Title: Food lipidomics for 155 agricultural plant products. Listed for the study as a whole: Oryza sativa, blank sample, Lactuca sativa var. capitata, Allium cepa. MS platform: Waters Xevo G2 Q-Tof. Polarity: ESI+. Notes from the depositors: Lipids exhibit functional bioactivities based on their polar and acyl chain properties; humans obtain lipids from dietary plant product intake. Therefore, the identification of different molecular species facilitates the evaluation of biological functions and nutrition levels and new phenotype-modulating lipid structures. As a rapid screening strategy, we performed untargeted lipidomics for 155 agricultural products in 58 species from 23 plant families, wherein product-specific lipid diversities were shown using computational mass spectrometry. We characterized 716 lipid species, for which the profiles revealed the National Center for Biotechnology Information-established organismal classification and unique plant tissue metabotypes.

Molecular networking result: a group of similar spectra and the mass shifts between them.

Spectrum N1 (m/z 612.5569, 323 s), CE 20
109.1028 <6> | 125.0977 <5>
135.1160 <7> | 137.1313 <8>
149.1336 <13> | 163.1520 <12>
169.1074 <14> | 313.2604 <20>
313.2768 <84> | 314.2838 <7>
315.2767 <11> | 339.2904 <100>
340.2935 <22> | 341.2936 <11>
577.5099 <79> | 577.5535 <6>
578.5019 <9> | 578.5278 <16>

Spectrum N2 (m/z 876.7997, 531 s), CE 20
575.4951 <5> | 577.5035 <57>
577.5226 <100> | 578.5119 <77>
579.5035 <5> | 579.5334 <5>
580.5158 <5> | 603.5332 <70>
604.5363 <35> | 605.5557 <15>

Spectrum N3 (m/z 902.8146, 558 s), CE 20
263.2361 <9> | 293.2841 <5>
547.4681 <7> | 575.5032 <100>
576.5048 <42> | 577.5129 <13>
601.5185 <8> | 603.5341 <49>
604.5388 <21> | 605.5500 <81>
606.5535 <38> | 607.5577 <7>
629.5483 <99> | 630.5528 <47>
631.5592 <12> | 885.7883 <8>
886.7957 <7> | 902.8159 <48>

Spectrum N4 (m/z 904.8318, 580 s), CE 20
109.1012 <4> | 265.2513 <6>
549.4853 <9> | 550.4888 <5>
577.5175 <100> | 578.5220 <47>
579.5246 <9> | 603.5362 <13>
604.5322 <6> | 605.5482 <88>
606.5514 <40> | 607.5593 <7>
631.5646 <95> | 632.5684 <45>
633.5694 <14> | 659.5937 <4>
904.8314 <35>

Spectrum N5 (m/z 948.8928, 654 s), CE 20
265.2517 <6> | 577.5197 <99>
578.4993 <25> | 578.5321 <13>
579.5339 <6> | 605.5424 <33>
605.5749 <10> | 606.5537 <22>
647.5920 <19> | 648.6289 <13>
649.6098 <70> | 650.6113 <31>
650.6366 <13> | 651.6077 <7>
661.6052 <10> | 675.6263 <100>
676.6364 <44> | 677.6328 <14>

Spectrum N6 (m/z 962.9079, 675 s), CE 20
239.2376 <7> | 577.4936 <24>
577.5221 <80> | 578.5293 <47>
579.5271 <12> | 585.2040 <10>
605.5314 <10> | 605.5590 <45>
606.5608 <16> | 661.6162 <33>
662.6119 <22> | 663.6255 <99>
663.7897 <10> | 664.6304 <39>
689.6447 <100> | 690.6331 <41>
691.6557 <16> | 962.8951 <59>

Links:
N4 = N3 +H2 (2.0171)
N6 = N4 +C4H10 (58.0762)
N5 = N4 +C3H8 (44.0610)
N4 = N1 +C20H36O (292.2749)
N4 = N2 +C2H4 (28.0321)

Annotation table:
N4: Peaks explained: 631.5646 C41H75O4+, 577.5175 C37H69O4+. Level 3: TG 54:2 | C57H106O6 | [M+NH4]+. Sum composition; the individual chains are not resolved.
N3: triacylglycerol; TG 54:3; C57H104O6; [M+NH4]+.
N6: Assigned ions: 689.6447 C45H85O4+, 663.6255 C43H83O4+, 577.5221 C37H69O4+. Composition C61H120NO6+; not identified further. Class: Glycerolipids. Confidence 1.00.
N5: Composition C60H118NO6+; not identified further. Class: Glycerolipids.
N1: Composition C37H74NO5+; not identified further. Class: Glycerolipids.
N2: Peaks explained: 578.5119 C36H68NO4+, 577.5226 C37H69O4+. Composition C55H106NO6+; not identified further. Class: Glycerolipids. Confidence 0.94.
